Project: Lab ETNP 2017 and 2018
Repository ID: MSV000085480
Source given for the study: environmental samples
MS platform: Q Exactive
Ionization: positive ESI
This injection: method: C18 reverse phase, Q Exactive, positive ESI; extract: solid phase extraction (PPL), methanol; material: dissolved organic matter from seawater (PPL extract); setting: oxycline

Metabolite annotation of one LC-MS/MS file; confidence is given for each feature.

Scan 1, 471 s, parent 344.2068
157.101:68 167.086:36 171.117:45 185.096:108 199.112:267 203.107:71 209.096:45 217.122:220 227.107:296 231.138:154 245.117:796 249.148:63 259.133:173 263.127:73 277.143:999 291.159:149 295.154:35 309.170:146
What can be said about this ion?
Likely formula C17H26O6 ([M+NH4]+, ion C17H30NO6+). Confidence 1.00.
Assigned peaks: 309.170: C17H25O5+ (H2O + NH3 lost); 291.159: C17H23O4+ (2 H2O + NH3 lost); 277.143: C16H21O4+ (CH9NO2 lost); 263.127: C15H19O4+ (C2H11NO2 lost); 259.133: C16H19O3+ (CH11NO3 lost); 249.148: C15H21O3+ (C2H9NO3 lost); 245.117: C15H17O3+ (C2H13NO3 lost); 231.138: C15H19O2+; 227.107: C15H15O2+; 217.122: C14H17O2+; 199.112: C14H15O+; 185.096: C13H13O+; 171.117: C13H15+; 157.101: C12H13+

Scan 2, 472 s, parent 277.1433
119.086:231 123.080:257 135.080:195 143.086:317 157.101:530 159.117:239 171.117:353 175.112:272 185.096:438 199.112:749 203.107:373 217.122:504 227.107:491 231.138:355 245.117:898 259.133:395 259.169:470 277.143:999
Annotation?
The ion is C16H21O4+. Confidence 1.00. Co-elutes with 1, which gives this ion as a fragment: possibly formed in the source.
Assigned peaks: 277.143: precursor; 259.133: C16H19O3+ (H2O lost); 245.117: C15H17O3+ (CH4O lost); 231.138: C15H19O2+ (CH2O2 lost); 227.107: C15H15O2+ (CH6O2 lost); 217.122: C14H17O2+ (C2H4O2 lost); 203.107: C13H15O2+ (C3H6O2 lost); 199.112: C14H15O+ (C2H6O3 lost); 185.096: C13H13O+ (C3H8O3 lost); 175.112: C12H15O+; 171.117: C13H15+; 159.117: C12H15+; 157.101: C12H13+; 143.086: C11H11+; 135.080: C9H11O+; 123.080: C8H11O+; 119.086: C9H11+

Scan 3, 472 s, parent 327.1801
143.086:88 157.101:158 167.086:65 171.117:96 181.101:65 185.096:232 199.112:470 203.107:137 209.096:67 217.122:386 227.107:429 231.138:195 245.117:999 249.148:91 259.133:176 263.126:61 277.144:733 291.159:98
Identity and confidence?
Likely formula C17H26O6 ([M+H]+, ion C17H27O6+). Confidence 0.98.
Assigned peaks: 291.159: C17H23O4+ (2 H2O lost); 277.144: C16H21O4+ (CH6O2 lost); 259.133: C16H19O3+ (CH8O3 lost); 249.148: C15H21O3+ (C2H6O3 lost); 245.117: C15H17O3+ (C2H10O3 lost); 231.138: C15H19O2+ (C2H8O4 lost); 227.107: C15H15O2+; 217.122: C14H17O2+; 209.096: C15H13O+; 199.112: C14H15O+; 181.101: C14H13+; 171.117: C13H15+; 167.086: C13H11+; 157.101: C12H13+; 143.086: C11H11+

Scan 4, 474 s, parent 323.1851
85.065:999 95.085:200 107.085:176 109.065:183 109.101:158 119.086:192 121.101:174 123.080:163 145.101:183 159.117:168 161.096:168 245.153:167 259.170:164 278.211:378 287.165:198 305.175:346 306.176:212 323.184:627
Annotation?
The ion is C18H27O5+. Confidence 1.00.
Assigned peaks: 323.184: precursor; 305.175: C18H25O4+ (H2O lost); 287.165: C18H23O3+ (2 H2O lost); 259.170: C17H23O2+ (CH2O2 + H2O lost); 245.153: C16H21O2+ (C2H6O3 lost); 161.096: C11H13O+; 159.117: C12H15+; 145.101: C11H13+; 123.080: C8H11O+; 121.101: C9H13+; 119.086: C9H11+; 109.101: C8H13+; 109.065: C7H9O+; 107.085: C8H11+; 95.085: C7H11+; 85.065: C5H9O+

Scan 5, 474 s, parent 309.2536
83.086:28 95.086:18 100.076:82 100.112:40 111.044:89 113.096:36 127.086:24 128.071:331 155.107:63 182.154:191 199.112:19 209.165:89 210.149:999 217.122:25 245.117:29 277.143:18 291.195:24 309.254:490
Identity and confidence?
Likely formula C18H32N2O2 ([M+H]+, ion C18H33N2O2+). Confidence 0.97.
Ranked candidates for C18H32N2O2 [M+H]+: 48% N,N'-dicyclohexylhexanediamide, O=C(CCCCC(=O)NC1CCCCC1)NC1CCCCC1; 3% N,N'-bis[(E)-hex-1-enyl]hexanediamide, CCCCC=CNC(=O)CCCCC(=O)NC=CCCCC; 49% other
Assigned peaks: 309.254: precursor; 210.149: C12H20NO2+ (C6H13N lost); 209.165: C12H21N2O+; 182.154: C11H20NO+; 155.107: C9H15O2+; 128.071: C6H10NO2+; 111.044: C6H7O2+; 100.076: C5H10NO+

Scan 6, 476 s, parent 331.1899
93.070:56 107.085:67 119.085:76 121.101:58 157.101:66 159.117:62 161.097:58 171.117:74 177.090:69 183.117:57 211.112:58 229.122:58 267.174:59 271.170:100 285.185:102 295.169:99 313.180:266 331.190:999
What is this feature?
The ion is C20H27O4+. Confidence 1.00.
Assigned peaks: 331.190: precursor; 313.180: C20H25O3+ (H2O lost); 295.169: C20H23O2+ (2 H2O lost); 285.185: C19H25O2+ (CH2O2 lost); 271.170: C18H23O2+ (C2H4O2 lost); 267.174: C19H23O+ (CH2O2 + H2O lost); 229.122: C15H17O2+; 211.112: C15H15O+; 183.117: C14H15+; 171.117: C13H15+; 161.097: C11H13O+; 159.117: C12H15+; 157.101: C12H13+; 121.101: C9H13+; 119.085: C9H11+; 107.085: C8H11+; 93.070: C7H9+

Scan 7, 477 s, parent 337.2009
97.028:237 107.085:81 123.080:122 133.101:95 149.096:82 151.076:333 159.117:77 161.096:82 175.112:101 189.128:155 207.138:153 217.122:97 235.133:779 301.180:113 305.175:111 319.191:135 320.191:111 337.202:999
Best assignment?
The ion is C19H29O5+. Confidence 1.00.
Assigned peaks: 337.202: precursor; 319.191: C19H27O4+ (H2O lost); 305.175: C18H25O4+ (CH4O lost); 301.180: C19H25O3+ (2 H2O lost); 235.133: C14H19O3+; 217.122: C14H17O2+; 207.138: C13H19O2+; 189.128: C13H17O+; 175.112: C12H15O+; 161.096: C11H13O+; 159.117: C12H15+; 151.076: C9H11O2+; 149.096: C10H13O+; 133.101: C10H13+; 123.080: C8H11O+; 107.085: C8H11+; 97.028: C5H5O2+

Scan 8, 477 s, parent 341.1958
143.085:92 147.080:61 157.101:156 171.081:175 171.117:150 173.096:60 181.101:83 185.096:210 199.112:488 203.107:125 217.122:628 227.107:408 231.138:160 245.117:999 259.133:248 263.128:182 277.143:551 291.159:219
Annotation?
Likely formula C18H28O6 ([M+H]+, ion C18H29O6+). Confidence 0.98.
Assigned peaks: 291.159: C17H23O4+ (CH6O2 lost); 277.143: C16H21O4+ (C2H8O2 lost); 263.128: C15H19O4+ (C3H10O2 lost); 259.133: C16H19O3+ (C2H10O3 lost); 245.117: C15H17O3+ (C3H12O3 lost); 231.138: C15H19O2+; 227.107: C15H15O2+; 185.096: C13H13O+; 181.101: C14H13+; 173.096: C12H13O+; 171.117: C13H15+; 171.081: C12H11O+; 157.101: C12H13+; 147.080: C10H11O+; 143.085: C11H11+

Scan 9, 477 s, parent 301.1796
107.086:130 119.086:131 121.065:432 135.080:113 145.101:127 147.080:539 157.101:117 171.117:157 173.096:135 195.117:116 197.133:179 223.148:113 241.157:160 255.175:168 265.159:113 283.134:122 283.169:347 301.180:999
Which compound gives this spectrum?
The ion is C19H25O3+. Confidence 1.00.
Assigned peaks: 301.180: precursor; 283.169: C19H23O2+ (H2O lost); 265.159: C19H21O+ (2 H2O lost); 255.175: C18H23O+ (CH2O2 lost); 223.148: C17H19+ (C2H6O3 lost); 197.133: C15H17+; 195.117: C15H15+; 173.096: C12H13O+; 171.117: C13H15+; 157.101: C12H13+; 147.080: C10H11O+; 145.101: C11H13+; 135.080: C9H11O+; 121.065: C8H9O+; 119.086: C9H11+; 107.086: C8H11+

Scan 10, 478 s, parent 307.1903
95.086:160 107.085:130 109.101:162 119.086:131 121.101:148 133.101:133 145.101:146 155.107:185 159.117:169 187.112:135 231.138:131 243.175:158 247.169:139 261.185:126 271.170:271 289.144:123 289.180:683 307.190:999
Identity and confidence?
The ion is C18H27O4+. Confidence 1.00.
Assigned peaks: 307.190: precursor; 289.180: C18H25O3+ (H2O lost); 271.170: C18H23O2+ (2 H2O lost); 261.185: C17H25O2+ (CH2O2 lost); 247.169: C16H23O2+ (C2H4O2 lost); 243.175: C17H23O+ (CH2O2 + H2O lost); 231.138: C15H19O2+ (C3H8O2 lost); 187.112: C13H15O+; 159.117: C12H15+; 155.107: C9H15O2+; 145.101: C11H13+; 133.101: C10H13+; 121.101: C9H13+; 119.086: C9H11+; 109.101: C8H13+; 107.085: C8H11+; 95.086: C7H11+

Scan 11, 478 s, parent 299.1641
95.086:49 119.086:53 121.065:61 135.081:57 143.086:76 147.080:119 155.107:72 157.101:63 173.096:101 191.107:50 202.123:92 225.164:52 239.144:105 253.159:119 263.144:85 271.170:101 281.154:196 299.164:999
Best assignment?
The ion is C19H23O3+. Confidence 1.00.
Assigned peaks: 299.164: precursor; 281.154: C19H21O2+ (H2O lost); 271.170: C18H23O2+ (CO lost); 263.144: C19H19O+ (2 H2O lost); 253.159: C18H21O+ (CH2O2 lost); 239.144: C17H19O+ (C2H4O2 lost); 225.164: C17H21+ (C2H2O3 lost); 191.107: C12H15O2+; 173.096: C12H13O+; 157.101: C12H13+; 155.107: C9H15O2+; 147.080: C10H11O+; 143.086: C11H11+; 135.081: C9H11O+; 121.065: C8H9O+; 119.086: C9H11+; 95.086: C7H11+

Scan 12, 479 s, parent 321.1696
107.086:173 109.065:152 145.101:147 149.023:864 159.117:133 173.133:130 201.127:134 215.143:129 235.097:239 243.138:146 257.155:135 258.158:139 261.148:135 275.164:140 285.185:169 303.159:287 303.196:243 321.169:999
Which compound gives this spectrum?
Likely formula C18H24O5 ([M+H]+, ion C18H25O5+). Confidence 0.82.
Assigned peaks: 321.169: precursor; 303.159: C18H23O4+ (H2O lost); 275.164: C17H23O3+ (CH2O2 lost); 261.148: C16H21O3+ (C2H4O2 lost); 257.155: C17H21O2+ (CH2O2 + H2O lost); 243.138: C16H19O2+ (C2H6O3 lost); 235.097: C13H15O4+ (C5H10O lost); 215.143: C15H19O+; 201.127: C14H17O+; 173.133: C13H17+; 159.117: C12H15+; 149.023: C8H5O3+; 145.101: C11H13+; 109.065: C7H9O+; 107.086: C8H11+

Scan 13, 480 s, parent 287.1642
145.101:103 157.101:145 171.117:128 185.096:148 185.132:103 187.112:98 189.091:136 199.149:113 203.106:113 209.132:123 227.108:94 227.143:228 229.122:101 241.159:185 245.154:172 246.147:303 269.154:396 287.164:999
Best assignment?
The ion is C18H23O3+. Confidence 1.00.
Assigned peaks: 287.164: precursor; 269.154: C18H21O2+ (H2O lost); 245.154: C16H21O2+ (C2H2O lost); 241.159: C17H21O+ (CH2O2 lost); 229.122: C15H17O2+ (C3H6O lost); 227.143: C16H19O+ (C2H4O2 lost); 227.108: C15H15O2+ (C3H8O lost); 209.132: C16H17+ (C2H6O3 lost); 203.106: C13H15O2+ (C5H8O lost); 199.149: C15H19+ (C3H4O3 lost); 189.091: C12H13O2+ (C6H10O lost); 187.112: C13H15O+; 185.132: C14H17+; 185.096: C13H13O+; 171.117: C13H15+; 157.101: C12H13+; 145.101: C11H13+

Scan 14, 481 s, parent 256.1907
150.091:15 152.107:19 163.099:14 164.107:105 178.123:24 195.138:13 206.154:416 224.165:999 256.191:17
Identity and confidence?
Likely formula C14H25NO3 ([M+H]+, ion C14H26NO3+). Confidence 0.96.
Assigned peaks: 256.191: precursor; 224.165: C13H22NO2+ (CH4O lost); 206.154: C13H20NO+ (CH6O2 lost)

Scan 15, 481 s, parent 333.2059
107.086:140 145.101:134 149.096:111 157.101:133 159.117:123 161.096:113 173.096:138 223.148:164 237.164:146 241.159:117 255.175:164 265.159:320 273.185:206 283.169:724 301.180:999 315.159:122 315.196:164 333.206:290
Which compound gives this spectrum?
The ion is C20H29O4+. Confidence 1.00.
Assigned peaks: 333.206: precursor; 315.196: C20H27O3+ (H2O lost); 301.180: C19H25O3+ (CH4O lost); 283.169: C19H23O2+ (CH6O2 lost); 273.185: C18H25O2+ (C2H4O2 lost); 265.159: C19H21O+ (CH8O3 lost); 255.175: C18H23O+ (C2H6O3 lost); 241.159: C17H21O+ (C3H8O3 lost); 237.164: C18H21+ (C2H8O4 lost); 223.148: C17H19+; 173.096: C12H13O+; 161.096: C11H13O+; 159.117: C12H15+; 157.101: C12H13+; 149.096: C10H13O+; 145.101: C11H13+; 107.086: C8H11+

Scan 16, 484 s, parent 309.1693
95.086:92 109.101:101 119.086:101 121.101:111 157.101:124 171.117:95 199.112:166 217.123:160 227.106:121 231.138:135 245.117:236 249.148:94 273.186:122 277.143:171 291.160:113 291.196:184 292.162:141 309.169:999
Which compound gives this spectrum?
The ion is C17H25O5+. Confidence 1.00.
Assigned peaks: 309.169: precursor; 291.160: C17H23O4+ (H2O lost); 277.143: C16H21O4+ (CH4O lost); 249.148: C15H21O3+ (C2H4O2 lost); 245.117: C15H17O3+ (C2H8O2 lost); 231.138: C15H19O2+ (C2H6O3 lost); 227.106: C15H15O2+ (C2H10O3 lost); 217.123: C14H17O2+ (C3H8O3 lost); 199.112: C14H15O+; 171.117: C13H15+; 157.101: C12H13+; 121.101: C9H13+; 119.086: C9H11+; 109.101: C8H13+; 95.086: C7H11+

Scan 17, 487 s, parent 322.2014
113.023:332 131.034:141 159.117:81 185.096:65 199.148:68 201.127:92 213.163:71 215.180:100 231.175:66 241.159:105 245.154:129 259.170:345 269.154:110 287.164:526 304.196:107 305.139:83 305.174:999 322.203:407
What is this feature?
Likely formula C18H24O4 ([M+NH4]+, ion C18H28NO4+). Confidence 0.96.
Ranked candidates for C18H24O4 [M+NH4]+: 12% C=C1CCC(C2CC(=O)OC2=O)C(=O)CCC2C1CC2(C)C; 4% CC(C)=C1C(=O)OC2CCC3C(=C(C)C)C(=O)OC3CCC12; 84% other
Assigned peaks: 322.203: precursor; 305.174: C18H25O4+ (NH3 lost); 287.164: C18H23O3+ (H2O + NH3 lost); 269.154: C18H21O2+ (2 H2O + NH3 lost); 259.170: C17H23O2+ (CH5NO2 lost); 245.154: C16H21O2+ (C2H7NO2 lost); 241.159: C17H21O+ (CH7NO3 lost); 231.175: C16H23O+ (C2H5NO3 lost); 215.180: C16H23+; 213.163: C16H21+; 201.127: C14H17O+; 199.148: C15H19+; 159.117: C12H15+; 131.034: C5H7O4+; 113.023: C5H5O3+

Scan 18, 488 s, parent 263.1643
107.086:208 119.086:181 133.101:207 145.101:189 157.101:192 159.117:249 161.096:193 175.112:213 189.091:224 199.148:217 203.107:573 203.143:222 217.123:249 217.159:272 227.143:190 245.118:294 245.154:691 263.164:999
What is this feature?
The ion is C16H23O3+. Confidence 1.00.
Assigned peaks: 263.164: precursor; 245.154: C16H21O2+ (H2O lost); 227.143: C16H19O+ (2 H2O lost); 217.159: C15H21O+ (CH2O2 lost); 217.123: C14H17O2+ (C2H6O lost); 203.143: C14H19O+ (C2H4O2 lost); 203.107: C13H15O2+ (C3H8O lost); 199.148: C15H19+ (CH2O2 + H2O lost); 189.091: C12H13O2+ (C4H10O lost); 175.112: C12H15O+ (C4H8O2 lost); 161.096: C11H13O+; 159.117: C12H15+; 157.101: C12H13+; 145.101: C11H13+; 133.101: C10H13+; 119.086: C9H11+; 107.086: C8H11+

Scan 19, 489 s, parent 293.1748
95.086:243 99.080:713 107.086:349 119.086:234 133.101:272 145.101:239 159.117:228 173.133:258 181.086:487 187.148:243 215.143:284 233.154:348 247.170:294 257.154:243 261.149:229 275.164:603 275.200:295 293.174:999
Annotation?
The ion is C17H25O4+. Confidence 1.00.
Assigned peaks: 293.174: precursor; 275.164: C17H23O3+ (H2O lost); 261.149: C16H21O3+ (CH4O lost); 257.154: C17H21O2+ (2 H2O lost); 247.170: C16H23O2+ (CH2O2 lost); 233.154: C15H21O2+ (C2H4O2 lost); 215.143: C15H19O+ (C2H6O3 lost); 187.148: C14H19+; 181.086: C10H13O3+; 173.133: C13H17+; 159.117: C12H15+; 145.101: C11H13+; 133.101: C10H13+; 119.086: C9H11+; 107.086: C8H11+; 99.080: C6H11O+; 95.086: C7H11+

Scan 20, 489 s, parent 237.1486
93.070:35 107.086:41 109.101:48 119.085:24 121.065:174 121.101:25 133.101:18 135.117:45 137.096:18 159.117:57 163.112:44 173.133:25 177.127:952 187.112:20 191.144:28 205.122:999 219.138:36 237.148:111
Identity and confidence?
The ion is C14H21O3+. Confidence 1.00.
Assigned peaks: 237.148: precursor; 205.122: C13H17O2+ (CH4O lost); 177.127: C12H17O+ (C2H4O2 lost); 163.112: C11H15O+ (C3H6O2 lost); 159.117: C12H15+ (C2H6O3 lost); 135.117: C10H15+; 121.065: C8H9O+; 109.101: C8H13+; 107.086: C8H11+

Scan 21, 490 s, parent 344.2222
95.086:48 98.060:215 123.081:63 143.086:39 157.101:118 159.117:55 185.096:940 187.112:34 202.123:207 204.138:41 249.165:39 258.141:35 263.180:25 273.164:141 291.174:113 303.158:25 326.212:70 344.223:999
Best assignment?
The ion is C21H30NO3+. Confidence 1.00.
Assigned peaks: 344.223: precursor; 326.212: C21H28NO2+ (H2O lost); 291.174: C21H23O+ (2 H2O + NH3 lost); 273.164: C21H21+ (H9NO3 lost); 249.165: C19H21+ (C2H9NO3 lost); 204.138: C13H18NO+; 202.123: C13H16NO+; 185.096: C13H13O+; 159.117: C12H15+; 157.101: C12H13+; 143.086: C11H11+; 123.081: C8H11O+; 98.060: C5H8NO+; 95.086: C7H11+

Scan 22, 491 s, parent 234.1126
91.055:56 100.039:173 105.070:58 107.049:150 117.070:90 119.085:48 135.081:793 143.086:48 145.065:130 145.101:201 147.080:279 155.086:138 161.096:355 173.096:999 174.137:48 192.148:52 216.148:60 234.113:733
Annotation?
Level 3: related to the [M+H]+ ion of Metaxalone, Cc1cc(C)cc(OCC2CNC(=O)O2)c1, with +C (+12.0000 Da). Ion C13H16NO3+, neutral C13H15NO3. Treat the relationship as a lead only.
Assigned peaks: 234.113: precursor; 173.096: C12H13O+ (CH3NO2 lost); 161.096: C11H13O+ (C2H3NO2 lost); 155.086: C12H11+ (CH5NO3 lost); 147.080: C10H11O+ (C3H5NO2 lost); 145.101: C11H13+ (C2H3NO3 lost); 145.065: C10H9O+ (C3H7NO2 lost); 143.086: C11H11+ (C2H5NO3 lost); 135.081: C9H11O+ (C4H5NO2 lost); 119.085: C9H11+; 117.070: C9H9+; 107.049: C7H7O+; 105.070: C8H9+; 100.039: C4H6NO2+; 91.055: C7H7+

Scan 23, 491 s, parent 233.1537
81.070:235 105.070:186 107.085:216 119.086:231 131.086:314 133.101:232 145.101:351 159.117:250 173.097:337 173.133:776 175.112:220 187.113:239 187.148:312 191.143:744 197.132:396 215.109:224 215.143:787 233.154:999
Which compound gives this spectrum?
The ion is C15H21O2+. Confidence 1.00. May be an in-source fragment of 19.
Assigned peaks: 233.154: precursor; 215.143: C15H19O+ (H2O lost); 197.132: C15H17+ (2 H2O lost); 191.143: C13H19O+ (C2H2O lost); 187.148: C14H19+ (CH2O2 lost); 187.113: C13H15O+ (C2H6O lost); 175.112: C12H15O+ (C3H6O lost); 173.133: C13H17+ (C2H4O2 lost); 173.097: C12H13O+ (C3H8O lost); 159.117: C12H15+ (C3H6O2 lost); 145.101: C11H13+ (C4H8O2 lost); 133.101: C10H13+; 131.086: C10H11+; 119.086: C9H11+; 107.085: C8H11+; 105.070: C8H9+; 81.070: C6H9+

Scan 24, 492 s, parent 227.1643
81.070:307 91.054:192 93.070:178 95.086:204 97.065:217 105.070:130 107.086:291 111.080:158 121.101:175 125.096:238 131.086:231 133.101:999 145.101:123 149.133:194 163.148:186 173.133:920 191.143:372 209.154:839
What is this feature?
The ion is C13H23O3+. Confidence 1.00.
Assigned peaks: 209.154: C13H21O2+ (H2O lost); 191.143: C13H19O+ (2 H2O lost); 173.133: C13H17+ (3 H2O lost); 163.148: C12H19+ (CH2O2 + H2O lost); 149.133: C11H17+ (C2H6O3 lost); 145.101: C11H13+ (C2H10O3 lost); 133.101: C10H13+ (C3H10O3 lost); 131.086: C10H11+ (C3H12O3 lost); 125.096: C8H13O+; 121.101: C9H13+; 111.080: C7H11O+; 107.086: C8H11+; 105.070: C8H9+; 97.065: C6H9O+; 95.086: C7H11+; 93.070: C7H9+; 91.054: C7H7+; 81.070: C6H9+

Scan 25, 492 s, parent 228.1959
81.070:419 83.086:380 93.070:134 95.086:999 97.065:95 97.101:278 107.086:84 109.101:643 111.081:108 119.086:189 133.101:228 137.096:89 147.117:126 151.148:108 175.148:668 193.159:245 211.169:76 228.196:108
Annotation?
The ion is C13H26NO2+. Likely class: Fatty Acyls. Confidence 1.00.
Assigned peaks: 228.196: precursor; 211.169: C13H23O2+ (NH3 lost); 193.159: C13H21O+ (H2O + NH3 lost); 175.148: C13H19+ (2 H2O + NH3 lost); 151.148: C11H19+ (C2H7NO2 lost); 147.117: C11H15+ (C2H11NO2 lost); 133.101: C10H13+ (C3H13NO2 lost); 119.086: C9H11+; 111.081: C7H11O+; 109.101: C8H13+; 107.086: C8H11+; 97.101: C7H13+; 97.065: C6H9O+; 95.086: C7H11+; 93.070: C7H9+; 83.086: C6H11+; 81.070: C6H9+

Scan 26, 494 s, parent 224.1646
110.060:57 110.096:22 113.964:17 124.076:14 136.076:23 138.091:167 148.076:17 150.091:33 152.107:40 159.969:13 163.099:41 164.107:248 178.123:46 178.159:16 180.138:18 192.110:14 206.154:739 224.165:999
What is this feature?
Likely formula C13H21NO2 ([M+H]+, ion C13H22NO2+). Confidence 0.85.
Assigned peaks: 224.165: precursor; 206.154: C13H20NO+ (H2O lost); 178.123: C11H16NO+ (C2H6O lost); 164.107: C10H14NO+ (C3H8O lost); 152.107: C9H14NO+ (C4H8O lost); 150.091: C9H12NO+ (C4H10O lost); 138.091: C8H12NO+ (C5H10O lost); 110.060: C6H8NO+

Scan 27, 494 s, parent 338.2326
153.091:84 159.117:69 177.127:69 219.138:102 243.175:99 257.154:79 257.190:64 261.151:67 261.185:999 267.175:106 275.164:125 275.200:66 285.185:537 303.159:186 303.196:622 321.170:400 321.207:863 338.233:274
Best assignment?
Likely formula C19H28O4 ([M+NH4]+, ion C19H32NO4+). Confidence 0.99.
Assigned peaks: 338.233: precursor; 321.207: C19H29O4+ (NH3 lost); 303.196: C19H27O3+ (H2O + NH3 lost); 285.185: C19H25O2+ (2 H2O + NH3 lost); 275.200: C18H27O2+ (CH5NO2 lost); 275.164: C17H23O3+ (C2H9NO lost); 267.175: C19H23O+ (H9NO3 lost); 261.185: C17H25O2+ (C2H7NO2 lost); 257.190: C18H25O+ (CH7NO3 lost); 257.154: C17H21O2+ (C2H11NO2 lost); 243.175: C17H23O+ (C2H9NO3 lost); 219.138: C14H19O2+; 177.127: C12H17O+; 159.117: C12H15+; 153.091: C9H13O2+

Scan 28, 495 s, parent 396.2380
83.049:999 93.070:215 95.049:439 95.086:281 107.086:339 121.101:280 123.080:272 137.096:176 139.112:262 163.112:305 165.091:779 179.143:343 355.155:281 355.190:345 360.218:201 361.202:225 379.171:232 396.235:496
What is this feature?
The ion is C21H34NO6+. Confidence 1.00.
Assigned peaks: 396.235: precursor; 361.202: C21H29O5+ (H2O + NH3 lost); 360.218: C21H30NO4+ (2 H2O lost); 179.143: C12H19O+; 165.091: C10H13O2+; 163.112: C11H15O+; 139.112: C9H15O+; 137.096: C9H13O+; 123.080: C8H11O+; 121.101: C9H13+; 107.086: C8H11+; 95.086: C7H11+; 95.049: C6H7O+; 93.070: C7H9+; 83.049: C5H7O+

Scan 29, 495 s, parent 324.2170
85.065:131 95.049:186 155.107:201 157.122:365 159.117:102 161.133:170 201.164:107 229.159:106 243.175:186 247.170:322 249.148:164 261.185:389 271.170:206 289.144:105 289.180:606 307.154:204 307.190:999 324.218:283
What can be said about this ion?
The ion is C18H30NO4+. Confidence 1.00.
Assigned peaks: 324.218: precursor; 307.190: C18H27O4+ (NH3 lost); 289.180: C18H25O3+ (H2O + NH3 lost); 271.170: C18H23O2+ (2 H2O + NH3 lost); 261.185: C17H25O2+ (CH5NO2 lost); 249.148: C15H21O3+ (C3H9NO lost); 247.170: C16H23O2+ (C2H7NO2 lost); 243.175: C17H23O+ (CH7NO3 lost); 229.159: C16H21O+ (C2H9NO3 lost); 201.164: C15H21+; 161.133: C12H17+; 159.117: C12H15+; 157.122: C9H17O2+; 155.107: C9H15O2+; 95.049: C6H7O+; 85.065: C5H9O+
